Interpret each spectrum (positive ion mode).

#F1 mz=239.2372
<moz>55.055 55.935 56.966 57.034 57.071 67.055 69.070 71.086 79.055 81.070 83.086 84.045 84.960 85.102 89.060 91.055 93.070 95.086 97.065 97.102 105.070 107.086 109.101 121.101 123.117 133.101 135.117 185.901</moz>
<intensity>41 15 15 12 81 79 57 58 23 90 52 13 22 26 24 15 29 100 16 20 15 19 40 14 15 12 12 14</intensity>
<assignment>"C4H7+" "" "" "C3H5O+" "C4H9+" "C5H7+" "C5H9+" "C5H11+" "C6H7+" "C6H9+" "C6H11+" "" "" "C6H13+" "" "" "C7H9+" "C7H11+" "C6H9O+" "C7H13+" "" "C8H11+" "C8H13+" "" "C9H15+" "" "" ""</assignment>
Assignment: Ion formula C16H31O+; adduct and structure open. Confidence 0.99. Elutes at 84 s.
Possible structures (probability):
- hexadec-1-yn-3-ol, C#CC(O)CCCCCCCCCCCCC as [M+H]+ (0.08)
- Palmitic acid, CCCCCCCCCCCCCCCC(=O)O as [M+H-H2O]+ (0.06)
- something else (0.86)

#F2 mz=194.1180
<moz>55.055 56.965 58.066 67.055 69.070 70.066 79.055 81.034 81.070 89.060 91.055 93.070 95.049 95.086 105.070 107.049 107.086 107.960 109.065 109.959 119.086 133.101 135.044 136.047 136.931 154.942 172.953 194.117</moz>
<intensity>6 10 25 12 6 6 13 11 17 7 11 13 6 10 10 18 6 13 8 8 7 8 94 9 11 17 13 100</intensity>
<assignment>"C4H7+" "" "C3H8N+" "C5H7+" "C5H9+" "C4H8N+" "C6H7+" "C5H5O+" "C6H9+" "" "C7H7+" "C7H9+" "C6H7O+ loss of C5H9NO" "C7H11+ loss of C4H5NO2" "C8H9+ loss of C3H7NO2" "C7H7O+ loss of C4H9NO" "C8H11+ loss of C3H5NO2" "" "C7H9O+ loss of C4H7NO" "" "C9H11+ loss of C2H5NO2" "C10H13+ loss of CH3NO2" "C8H7O2+ loss of C3H9N" "" "" "" "" "C11H16NO2+ (precursor)"</assignment>
Assignment: Ion formula C11H16NO2+; adduct and structure open. Confidence 0.98. Elutes at 92 s.
Possible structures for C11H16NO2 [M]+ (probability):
- (4-carboxyphenyl)methyl-trimethylazanium, C[N+](C)(C)Cc1ccc(C(=O)O)cc1 (0.13)
- something else (0.87)

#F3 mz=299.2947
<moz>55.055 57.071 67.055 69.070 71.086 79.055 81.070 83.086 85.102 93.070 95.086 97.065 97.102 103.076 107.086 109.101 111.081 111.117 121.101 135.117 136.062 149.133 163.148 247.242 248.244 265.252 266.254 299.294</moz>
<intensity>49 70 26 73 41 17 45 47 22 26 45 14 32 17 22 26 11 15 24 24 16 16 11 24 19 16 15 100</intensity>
<assignment>"C4H7+" "C4H9+" "C5H7+" "C5H9+" "C5H11+" "C6H7+" "C6H9+" "C6H11+" "C6H13+" "C7H9+" "C7H11+" "C6H9O+" "C7H13+" "C5H11O2+" "C8H11+" "C8H13+" "C7H11O+" "C8H15+" "" "C10H15+" "" "C11H17+" "C12H19+" "" "" "" "" "C19H39O2+ (precursor)"</assignment>
Assignment: Ion C19H39O2+, likely [M+H]+ of C19H38O2; structure open. Confidence 0.98. Elutes at 94 s.

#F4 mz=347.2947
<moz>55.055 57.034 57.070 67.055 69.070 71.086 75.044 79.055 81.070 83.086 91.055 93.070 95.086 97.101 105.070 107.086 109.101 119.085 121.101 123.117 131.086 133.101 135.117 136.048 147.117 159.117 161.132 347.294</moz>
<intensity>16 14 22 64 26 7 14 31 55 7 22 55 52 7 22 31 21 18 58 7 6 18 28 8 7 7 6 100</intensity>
<assignment>"C4H7+" "C3H5O+" "C4H9+" "C5H7+" "C5H9+" "C5H11+" "C3H7O2+" "C6H7+" "C6H9+" "C6H11+" "C7H7+" "C7H9+" "C7H11+" "C7H13+" "C8H9+" "C8H11+" "C8H13+" "C9H11+" "" "C9H15+" "C10H11+" "C10H13+" "C10H15+" "" "C11H15+" "C12H15+" "" "C23H39O2+ (precursor)"</assignment>
Assignment: Ion formula C23H39O2+; adduct and structure open. Confidence 0.99. Elutes at 96 s.

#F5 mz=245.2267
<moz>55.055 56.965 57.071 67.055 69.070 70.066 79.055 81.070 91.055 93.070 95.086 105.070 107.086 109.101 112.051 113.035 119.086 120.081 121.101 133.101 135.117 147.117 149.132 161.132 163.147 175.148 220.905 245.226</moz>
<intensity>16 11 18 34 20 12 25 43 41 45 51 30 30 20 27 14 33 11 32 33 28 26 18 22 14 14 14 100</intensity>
<assignment>"C4H7+" "" "C4H9+" "C5H7+" "C5H9+" "" "C6H7+" "C6H9+" "C7H7+" "C7H9+" "C7H11+" "C8H9+" "C8H11+" "C8H13+" "" "" "C9H11+" "" "" "C10H13+" "C10H15+" "C11H15+ loss of C7H14" "C11H17+ loss of C7H12" "C12H17+ loss of C6H12" "" "C13H19+ loss of C5H10" "" "C18H29+ (precursor)"</assignment>
Assignment: Formula only (level 4): ion C18H29+; adduct uncertain. Elutes at 106 s.

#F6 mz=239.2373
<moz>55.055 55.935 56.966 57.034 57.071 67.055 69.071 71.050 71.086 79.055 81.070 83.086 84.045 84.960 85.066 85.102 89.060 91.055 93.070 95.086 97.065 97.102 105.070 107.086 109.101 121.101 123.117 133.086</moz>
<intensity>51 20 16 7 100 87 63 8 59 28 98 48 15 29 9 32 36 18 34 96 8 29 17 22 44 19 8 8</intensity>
<assignment>"C4H7+" "" "" "C3H5O+" "C4H9+" "C5H7+" "C5H9+" "C4H7O+" "C5H11+" "C6H7+" "C6H9+" "C6H11+" "" "" "C5H9O+" "C6H13+" "" "" "C7H9+" "C7H11+" "C6H9O+" "C7H13+" "" "C8H11+" "C8H13+" "" "C9H15+" ""</assignment>
Assignment: Ion formula C16H31O+; adduct and structure open. Confidence 0.99. Elutes at 110 s.
Possible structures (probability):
- hexadec-1-yn-3-ol, C#CC(O)CCCCCCCCCCCCC as [M+H]+ (0.08)
- Palmitic acid, CCCCCCCCCCCCCCCC(=O)O as [M+H-H2O]+ (0.06)
- something else (0.86)

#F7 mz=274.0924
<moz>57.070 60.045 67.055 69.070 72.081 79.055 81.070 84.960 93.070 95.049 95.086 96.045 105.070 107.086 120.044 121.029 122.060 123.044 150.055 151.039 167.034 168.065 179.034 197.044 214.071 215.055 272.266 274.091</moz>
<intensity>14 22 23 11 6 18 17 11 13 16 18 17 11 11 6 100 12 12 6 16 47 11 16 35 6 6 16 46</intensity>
<assignment>"C4H9+" "C2H6NO+" "C5H7+" "C5H9+" "C4H10N+" "C6H7+" "C6H9+" "" "C7H9+" "C6H7O+" "C7H11+" "C5H6NO+" "C8H9+" "C8H11+" "C7H6NO+" "C7H5O2+" "C7H8NO+" "C7H7O2+" "C8H8NO2+" "C8H7O3+" "C8H7O4+" "C8H10NO3+" "C9H7O4+ loss of C2H9NO3" "C9H9O5+ loss of C2H7NO2" "C9H12NO5+ loss of C2H4O2" "C9H11O6+ loss of C2H5NO" "" "C11H16NO7+ (precursor)"</assignment>
Assignment: Ion formula C11H16NO7+; adduct and structure open. May be an in-source fragment. Confidence 1.00. Elutes at 119 s.

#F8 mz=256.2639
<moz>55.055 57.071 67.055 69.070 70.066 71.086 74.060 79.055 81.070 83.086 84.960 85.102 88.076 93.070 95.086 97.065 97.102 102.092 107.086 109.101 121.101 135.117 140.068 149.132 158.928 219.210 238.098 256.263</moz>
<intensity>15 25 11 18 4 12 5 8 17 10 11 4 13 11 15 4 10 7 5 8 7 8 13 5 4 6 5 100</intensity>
<assignment>"C4H7+" "C4H9+" "C5H7+" "C5H9+" "" "C5H11+" "" "C6H7+" "C6H9+" "C6H11+" "" "C6H13+" "" "C7H9+" "C7H11+" "C6H9O+" "C7H13+" "" "C8H11+" "C8H13+" "" "C10H15+" "" "" "" "" "" "C16H34NO+ (precursor)"</assignment>
Assignment: Ion formula C16H34NO+; adduct and structure open. Confidence 0.98. Elutes at 127 s.

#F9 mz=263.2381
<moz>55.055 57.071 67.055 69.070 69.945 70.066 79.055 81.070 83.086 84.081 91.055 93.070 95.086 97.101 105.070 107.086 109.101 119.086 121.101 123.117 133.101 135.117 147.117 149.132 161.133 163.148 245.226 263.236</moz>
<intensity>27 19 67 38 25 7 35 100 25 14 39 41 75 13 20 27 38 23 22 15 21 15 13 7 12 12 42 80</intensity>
<assignment>"C4H7+" "C4H9+" "C5H7+" "C5H9+" "" "" "C6H7+" "C6H9+" "C6H11+" "" "C7H7+" "C7H9+" "C7H11+" "C7H13+" "C8H9+" "C8H11+" "C8H13+" "C9H11+" "" "C9H15+" "C10H13+" "C10H15+" "C11H15+" "C11H17+" "C12H17+" "C12H19+" "C18H29+ loss of H2O" "C18H31O+ (precursor)"</assignment>
Assignment: Level 4: C18H31O+. Elutes at 142 s.

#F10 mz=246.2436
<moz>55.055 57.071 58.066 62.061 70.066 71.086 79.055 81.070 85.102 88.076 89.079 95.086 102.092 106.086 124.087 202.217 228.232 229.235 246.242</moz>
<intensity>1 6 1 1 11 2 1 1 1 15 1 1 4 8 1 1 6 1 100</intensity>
<assignment>"" "C4H9+" "" "" "" "C5H11+" "" "" "C6H13+" "" "" "" "" "" "" "C12H28NO+ loss of C2H4O" "C14H30NO+ loss of H2O" "" "C14H32NO2+ (precursor)"</assignment>
Assignment: Ion formula C14H32NO2+; adduct and structure open. Confidence 1.00. Elutes at 155 s.

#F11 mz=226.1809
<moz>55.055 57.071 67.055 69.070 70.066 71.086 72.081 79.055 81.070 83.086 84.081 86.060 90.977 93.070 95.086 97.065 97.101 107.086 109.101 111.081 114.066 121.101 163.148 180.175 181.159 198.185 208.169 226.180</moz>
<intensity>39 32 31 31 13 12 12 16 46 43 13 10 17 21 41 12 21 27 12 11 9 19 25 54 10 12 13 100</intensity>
<assignment>"C4H7+" "C4H9+" "C5H7+" "C5H9+" "C4H8N+" "C5H11+" "C4H10N+" "C6H7+" "C6H9+" "C6H11+" "C5H10N+" "C4H8NO+" "" "C7H9+" "C7H11+" "C6H9O+" "C7H13+" "C8H11+" "C8H13+" "C7H11O+" "" "" "C12H19+ loss of CH5NO2" "C12H22N+ loss of CH2O2" "C12H21O+ loss of CH3NO" "C12H24NO+ loss of CO" "C13H22NO+ loss of H2O" "C13H24NO2+ (precursor)"</assignment>
Assignment: Ion formula C13H24NO2+; adduct and structure open. Confidence 1.00. Elutes at 156 s.
Possible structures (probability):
- 13-amino-13-oxotridecanoic acid, NC(=O)CCCCCCCCCCCC(=O)O as [M+H-H2O]+ (in silico) (0.09)
- azacyclotetradecane-2,14-dione, O=C1CCCCCCCCCCCC(=O)N1 as [M+H]+ (0.03)
- 12-(methylamino)-12-oxododecanoic acid, CNC(=O)CCCCCCCCCCC(=O)O as [M+H-H2O]+ (0.03)
- something else (0.85)

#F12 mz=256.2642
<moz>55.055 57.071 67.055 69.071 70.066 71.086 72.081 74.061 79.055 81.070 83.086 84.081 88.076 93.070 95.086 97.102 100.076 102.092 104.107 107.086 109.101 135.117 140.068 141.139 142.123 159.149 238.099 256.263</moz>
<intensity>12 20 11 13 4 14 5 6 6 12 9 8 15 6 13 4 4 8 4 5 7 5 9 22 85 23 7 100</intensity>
<assignment>"C4H7+" "C4H9+" "C5H7+" "C5H9+" "" "C5H11+" "" "" "C6H7+" "C6H9+" "C6H11+" "" "" "C7H9+" "C7H11+" "C7H13+" "" "" "" "C8H11+" "C8H13+" "C10H15+" "" "" "" "" "" "C16H34NO+ (precursor)"</assignment>
Assignment: Ion formula C16H34NO+; adduct and structure open. Confidence 0.98. Elutes at 159 s.

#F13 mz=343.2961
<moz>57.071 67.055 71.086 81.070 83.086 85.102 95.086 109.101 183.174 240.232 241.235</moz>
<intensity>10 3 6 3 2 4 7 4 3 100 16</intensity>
<assignment>"C4H9+" "" "C5H11+" "" "" "" "C7H11+" "" "" "C15H30NO+" ""</assignment>
Assignment: Ion formula C19H39N2O3+; adduct and structure open. Likely class: Carboxylic acids and derivatives. Confidence 1.00. Elutes at 162 s.

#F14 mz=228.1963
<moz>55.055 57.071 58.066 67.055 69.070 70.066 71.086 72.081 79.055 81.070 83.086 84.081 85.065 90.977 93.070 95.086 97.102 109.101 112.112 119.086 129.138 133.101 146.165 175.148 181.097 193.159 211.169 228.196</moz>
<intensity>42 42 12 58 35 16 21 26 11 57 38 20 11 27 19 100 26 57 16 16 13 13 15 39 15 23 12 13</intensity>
<assignment>"C4H7+" "C4H9+" "" "C5H7+" "C5H9+" "" "C5H11+" "" "C6H7+" "C6H9+" "C6H11+" "" "C5H9O+" "" "C7H9+" "C7H11+" "C7H13+" "C8H13+" "" "C9H11+" "" "C10H13+ loss of C3H13NO2" "" "C13H19+ loss of 2 H2O + NH3" "" "C13H21O+ loss of H2O + NH3" "C13H23O2+ loss of NH3" "C13H26NO2+ (precursor)"</assignment>
Assignment: Ion formula C13H26NO2+; adduct and structure open. Confidence 1.00. Elutes at 162 s.

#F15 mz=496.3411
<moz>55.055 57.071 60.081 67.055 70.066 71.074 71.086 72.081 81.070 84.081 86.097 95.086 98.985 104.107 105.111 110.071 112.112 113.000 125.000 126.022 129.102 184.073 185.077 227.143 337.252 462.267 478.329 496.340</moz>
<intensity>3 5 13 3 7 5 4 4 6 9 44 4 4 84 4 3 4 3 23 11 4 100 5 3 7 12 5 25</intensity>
<assignment>"" "C4H9+" "C3H10N+" "" "C4H8N+" "" "" "" "C6H9+" "C5H10N+" "C5H12N+" "C7H11+" "" "C5H14NO+" "" "" "" "" "C2H6O4P+" "" "" "C5H15NO4P+" "" "" "C17H38O4P+" "" "C24H49NO6P+ loss of H2O" "C24H51NO7P+ (precursor)"</assignment>
Assignment: [M+H]+ of LPC 16:0, C24H50NO7P (rule-based lipid annotation). Elutes at 162 s.

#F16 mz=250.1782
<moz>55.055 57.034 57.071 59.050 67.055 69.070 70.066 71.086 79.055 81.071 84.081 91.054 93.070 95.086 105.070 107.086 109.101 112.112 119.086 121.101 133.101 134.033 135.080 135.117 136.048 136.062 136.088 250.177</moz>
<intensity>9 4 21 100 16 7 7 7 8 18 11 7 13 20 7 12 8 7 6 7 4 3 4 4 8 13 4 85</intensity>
<assignment>"C4H7+" "" "C4H9+" "C3H7O+" "C5H7+" "C5H9+" "C4H8N+" "C5H11+" "C6H7+" "C6H9+" "C5H10N+" "C7H7+" "C7H9+" "C7H11+" "C8H9+" "C8H11+" "C8H13+" "C7H14N+" "C9H11+" "" "" "" "" "" "" "" "" "C13H25NNaO2+ (precursor)"</assignment>
Assignment: Ion formula C13H25NNaO2+; adduct and structure open. This ion alone may not settle the call. Confidence 0.95. Elutes at 163 s.

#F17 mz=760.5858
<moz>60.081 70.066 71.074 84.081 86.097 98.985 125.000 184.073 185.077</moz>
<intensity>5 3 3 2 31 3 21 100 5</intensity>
<assignment>"C3H10N+" "" "" "" "C5H12N+" "" "C2H6O4P+" "C5H15NO4P+" ""</assignment>
Assignment: phosphatidylcholine; PC 34:1; C42H82NO8P; [M+H]+. Elutes at 163 s.

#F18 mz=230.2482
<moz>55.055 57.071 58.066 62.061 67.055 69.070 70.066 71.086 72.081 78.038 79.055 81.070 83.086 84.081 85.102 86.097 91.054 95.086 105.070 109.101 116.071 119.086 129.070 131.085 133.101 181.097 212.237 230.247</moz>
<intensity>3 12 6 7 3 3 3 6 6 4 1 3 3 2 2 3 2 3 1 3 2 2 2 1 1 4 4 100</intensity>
<assignment>"C4H7+" "C4H9+" "C3H8N+" "C2H8NO+" "C5H7+" "C5H9+" "C4H8N+" "C5H11+" "C4H10N+" "" "" "C6H9+" "C6H11+" "C5H10N+" "C6H13+" "C5H12N+" "" "C7H11+" "" "C8H13+" "" "" "" "" "" "" "C14H30N+ loss of H2O" "C14H32NO+ (precursor)"</assignment>
Assignment: Ion formula C14H32NO+; adduct and structure open. Confidence 0.97. Elutes at 163 s.

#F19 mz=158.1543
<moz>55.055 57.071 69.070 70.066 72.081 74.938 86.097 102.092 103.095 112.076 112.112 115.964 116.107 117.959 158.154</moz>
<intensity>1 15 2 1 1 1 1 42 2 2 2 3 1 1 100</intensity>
<assignment>"" "C4H9+" "C5H9+ loss of C4H11NO" "" "" "" "" "C5H12NO+ loss of C4H8" "" "" "C7H14N+ loss of C2H6O" "" "" "" "C9H20NO+ (precursor)"</assignment>
Assignment: Ion C9H20NO+, likely [M+H]+ of C9H19NO; structure open. Confidence 0.94. Elutes at 164 s.

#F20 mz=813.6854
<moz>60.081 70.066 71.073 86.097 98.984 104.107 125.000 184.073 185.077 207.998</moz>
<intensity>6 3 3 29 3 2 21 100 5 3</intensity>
<assignment>"C3H10N+" "" "" "C5H12N+" "" "" "C2H6O4P+" "C5H15NO4P+" "" ""</assignment>
Assignment: sphingomyelin; SM 42:2;O2; C47H93N2O6P; [M+H]+. Elutes at 164 s.

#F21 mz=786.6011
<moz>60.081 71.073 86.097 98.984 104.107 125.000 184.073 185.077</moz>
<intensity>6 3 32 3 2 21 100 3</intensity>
<assignment>"C3H10N+" "" "C5H12N+" "" "" "C2H6O4P+" "C5H15NO4P+" ""</assignment>
Assignment: phosphatidylcholine; PC 36:2; C44H84NO8P; [M+H]+. Only the total of carbons and double bonds is known. Elutes at 165 s.

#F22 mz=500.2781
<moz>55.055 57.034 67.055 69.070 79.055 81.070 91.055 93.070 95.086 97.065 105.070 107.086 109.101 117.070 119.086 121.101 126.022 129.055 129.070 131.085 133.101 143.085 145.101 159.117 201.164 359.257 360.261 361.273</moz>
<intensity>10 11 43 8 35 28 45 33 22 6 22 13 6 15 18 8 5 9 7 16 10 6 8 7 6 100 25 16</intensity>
<assignment>"C4H7+" "C3H5O+" "C5H7+" "C5H9+" "C6H7+" "C6H9+" "C7H7+" "C7H9+" "C7H11+" "C6H9O+" "C8H9+" "C8H11+" "C8H13+" "C9H9+" "C9H11+" "" "" "C6H9O3+" "C10H9+" "C10H11+" "C10H13+" "C11H11+" "C11H13+" "C12H15+" "C15H21+" "" "" ""</assignment>
Assignment: LPE 20:5, C25H42NO7P, [M+H]+; lysophosphatidylethanolamine by its class-specific fragments. Elutes at 169 s.

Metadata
MS platform: Q Exactive Plus
Study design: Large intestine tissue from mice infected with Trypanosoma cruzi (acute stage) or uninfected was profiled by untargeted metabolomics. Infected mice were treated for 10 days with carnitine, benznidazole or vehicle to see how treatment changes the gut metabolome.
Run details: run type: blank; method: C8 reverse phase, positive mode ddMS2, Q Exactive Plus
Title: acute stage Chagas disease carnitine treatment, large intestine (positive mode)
